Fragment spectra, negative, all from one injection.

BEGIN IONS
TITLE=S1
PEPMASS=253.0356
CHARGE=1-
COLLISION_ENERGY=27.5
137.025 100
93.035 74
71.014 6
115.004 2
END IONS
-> C11H9O7-; most likely C11H10O7 as [M-H]-. No structure assigned.
Possible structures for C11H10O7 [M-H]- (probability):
  2-(4-hydroxybenzoyl)oxybutanedioic acid, O=C(O)CC(OC(=O)c1ccc(O)cc1)C(=O)O (10%)
  2-(2-hydroxybenzoyl)oxybutanedioic acid, O=C(O)CC(OC(=O)c1ccccc1O)C(=O)O (in silico) (5%)
  something else (85%)
Peak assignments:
  m/z 137.025 C7H5O3-
  m/z 93.035 C6H5O-
  m/z 71.014 C3H3O2-

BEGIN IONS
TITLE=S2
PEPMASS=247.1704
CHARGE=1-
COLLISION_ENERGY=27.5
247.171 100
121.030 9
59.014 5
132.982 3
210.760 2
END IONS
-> Composition C16H23O2-; not identified further.
Peak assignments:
  m/z 247.171 C16H23O2- precursor
  m/z 121.030 C7H5O2-
  m/z 59.014 C2H3O2-

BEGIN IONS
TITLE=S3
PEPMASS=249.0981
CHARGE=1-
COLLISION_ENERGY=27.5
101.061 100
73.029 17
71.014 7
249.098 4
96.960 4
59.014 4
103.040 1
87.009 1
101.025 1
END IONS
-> Ion formula probably C10H17O7-.
Possible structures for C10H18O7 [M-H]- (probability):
  2,3,4,5,6-pentahydroxy-7-oxodecanal, CCCC(=O)C(O)C(O)C(O)C(O)C(O)C=O (20%)
  CCCC(=O)C1(O)OC(CO)C(O)C(O)C1O (5%)
  5,7,8,9,10-pentahydroxydecane-4,6-dione, CCCC(=O)C(O)C(=O)C(O)C(O)C(O)CO (3%)
  something else (72%)
Peak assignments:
  m/z 249.098 C10H17O7- precursor
  m/z 101.061 C5H9O2-
  m/z 73.029 C3H5O2-
  m/z 71.014 C3H3O2-

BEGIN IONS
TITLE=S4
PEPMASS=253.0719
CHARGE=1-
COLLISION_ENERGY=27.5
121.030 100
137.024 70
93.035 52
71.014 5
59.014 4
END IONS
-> Composition C12H13O6-; not identified further.
Peak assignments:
  m/z 137.024 C7H5O3-
  m/z 121.030 C7H5O2-
  m/z 93.035 C6H5O-
  m/z 71.014 C3H3O2-

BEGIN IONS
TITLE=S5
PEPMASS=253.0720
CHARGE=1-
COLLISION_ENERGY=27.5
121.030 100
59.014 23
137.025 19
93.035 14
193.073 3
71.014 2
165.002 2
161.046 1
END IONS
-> Composition C12H13O6-; not identified further.
Peak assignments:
  m/z 137.025 C7H5O3-
  m/z 121.030 C7H5O2-
  m/z 93.035 C6H5O-
  m/z 59.014 C2H3O2-

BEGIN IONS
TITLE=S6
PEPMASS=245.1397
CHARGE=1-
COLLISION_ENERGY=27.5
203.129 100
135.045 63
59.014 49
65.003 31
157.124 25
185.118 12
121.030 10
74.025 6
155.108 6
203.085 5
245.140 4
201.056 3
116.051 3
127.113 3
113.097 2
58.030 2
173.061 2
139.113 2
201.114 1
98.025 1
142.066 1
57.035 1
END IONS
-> Composition C12H21O5-; not identified further.
Peak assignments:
  m/z 245.140 C12H21O5- precursor
  m/z 203.129 C10H19O4- (C2H2O lost)
  m/z 185.118 C10H17O3- (C2H4O2 lost)
  m/z 157.124 C9H17O2- (C3H4O3 lost)
  m/z 155.108 C9H15O2- (C3H6O3 lost)
  m/z 121.030 C7H5O2-
  m/z 65.003 C4HO-
  m/z 59.014 C2H3O2-

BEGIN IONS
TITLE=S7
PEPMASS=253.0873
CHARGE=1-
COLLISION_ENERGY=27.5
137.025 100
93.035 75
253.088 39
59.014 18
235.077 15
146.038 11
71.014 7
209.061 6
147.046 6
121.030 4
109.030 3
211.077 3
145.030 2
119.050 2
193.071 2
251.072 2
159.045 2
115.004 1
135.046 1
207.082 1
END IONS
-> C16H13O3-; most likely C16H14O3 as [M-H]-. No structure assigned.
Peak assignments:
  m/z 253.088 C16H13O3- precursor
  m/z 235.077 C16H11O2- (H2O lost)
  m/z 209.061 C14H9O2- (C2H4O lost)
  m/z 147.046 C9H7O2-
  m/z 146.038 C9H6O2-•
  m/z 137.025 C7H5O3-
  m/z 121.030 C7H5O2-
  m/z 93.035 C6H5O-
  m/z 71.014 C3H3O2-
  m/z 59.014 C2H3O2-

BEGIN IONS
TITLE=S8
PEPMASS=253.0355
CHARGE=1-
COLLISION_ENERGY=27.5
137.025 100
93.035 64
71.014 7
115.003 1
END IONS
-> C11H9O7-; most likely C11H10O7 as [M-H]-. No structure assigned.
Possible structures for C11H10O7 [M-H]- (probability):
  2-(4-hydroxybenzoyl)oxybutanedioic acid, O=C(O)CC(OC(=O)c1ccc(O)cc1)C(=O)O (10%)
  2-(2-hydroxybenzoyl)oxybutanedioic acid, O=C(O)CC(OC(=O)c1ccccc1O)C(=O)O (in silico) (5%)
  something else (85%)
Peak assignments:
  m/z 137.025 C7H5O3-
  m/z 93.035 C6H5O-
  m/z 71.014 C3H3O2-

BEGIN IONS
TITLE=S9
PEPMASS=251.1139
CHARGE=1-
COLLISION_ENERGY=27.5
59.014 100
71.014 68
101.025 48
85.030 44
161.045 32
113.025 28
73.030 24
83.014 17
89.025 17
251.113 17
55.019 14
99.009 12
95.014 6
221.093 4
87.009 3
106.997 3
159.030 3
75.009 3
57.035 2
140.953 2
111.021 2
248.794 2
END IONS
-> C10H19O7-; most likely C10H20O7 as [M-H]-. No structure assigned.
Peak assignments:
  m/z 251.113 C10H19O7- precursor
  m/z 161.045 C6H9O5- (C4H10O2 lost)
  m/z 113.025 C5H5O3-
  m/z 101.025 C4H5O3-
  m/z 99.009 C4H3O3-
  m/z 95.014 C5H3O2-
  m/z 89.025 C3H5O3-
  m/z 85.030 C4H5O2-
  m/z 83.014 C4H3O2-
  m/z 73.030 C3H5O2-
  m/z 71.014 C3H3O2-
  m/z 59.014 C2H3O2-
  m/z 55.019 C3H3O-

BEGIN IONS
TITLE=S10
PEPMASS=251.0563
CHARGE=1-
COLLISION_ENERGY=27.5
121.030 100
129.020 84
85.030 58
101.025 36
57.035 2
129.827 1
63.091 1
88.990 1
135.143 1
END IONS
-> Composition C12H11O6-; not identified further. Class: Benzene and substituted derivatives.
Peak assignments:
  m/z 129.020 C5H5O4-
  m/z 121.030 C7H5O2-
  m/z 101.025 C4H5O3-
  m/z 85.030 C4H5O2-

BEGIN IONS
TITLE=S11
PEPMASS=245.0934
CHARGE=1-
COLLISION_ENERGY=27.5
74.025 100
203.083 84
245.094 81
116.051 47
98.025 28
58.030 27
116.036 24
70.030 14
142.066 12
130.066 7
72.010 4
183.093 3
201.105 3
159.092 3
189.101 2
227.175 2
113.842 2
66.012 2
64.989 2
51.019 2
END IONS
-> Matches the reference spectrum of N-Acetyltryptophan. Formula C13H14N2O3, ion [M-H]-, structure CC(=O)NC(Cc1c[nH]c2ccccc12)C(=O)O. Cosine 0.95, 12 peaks.
Peak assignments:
  m/z 245.094 C13H13N2O3- precursor
  m/z 203.083 C11H11N2O2- (C2H2O lost)
  m/z 142.066 C10H8N-
  m/z 130.066 C9H8N- (*Cc1c[nH]c2ccccc12)
  m/z 116.051 C8H6N- (*c1c[nH]c2ccccc12)
  m/z 116.036 C4H6NO3- (*C(NC(C)=O)C(=O)O)
  m/z 98.025 C4H4NO2-
  m/z 74.025 C2H4NO2- glycinate
  m/z 72.010 C2H2NO2-
  m/z 70.030 C3H4NO-
  m/z 58.030 C2H4NO-

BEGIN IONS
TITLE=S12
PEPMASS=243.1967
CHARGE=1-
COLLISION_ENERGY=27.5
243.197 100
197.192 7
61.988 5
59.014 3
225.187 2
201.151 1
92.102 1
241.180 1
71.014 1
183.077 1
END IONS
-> Composition C14H27O3-; not identified further. Class: Fatty Acyls.
Peak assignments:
  m/z 243.197 C14H27O3- precursor
  m/z 225.187 C14H25O2- (H2O lost)
  m/z 197.192 C13H25O- (CH2O2 lost)
  m/z 71.014 C3H3O2-
  m/z 59.014 C2H3O2-

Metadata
Source given for the study: Prunus persica
Mass spectrometer: Q Exactive
Dataset: Reference metabolome of Prunus persica, several tissues, redundant spectra removed
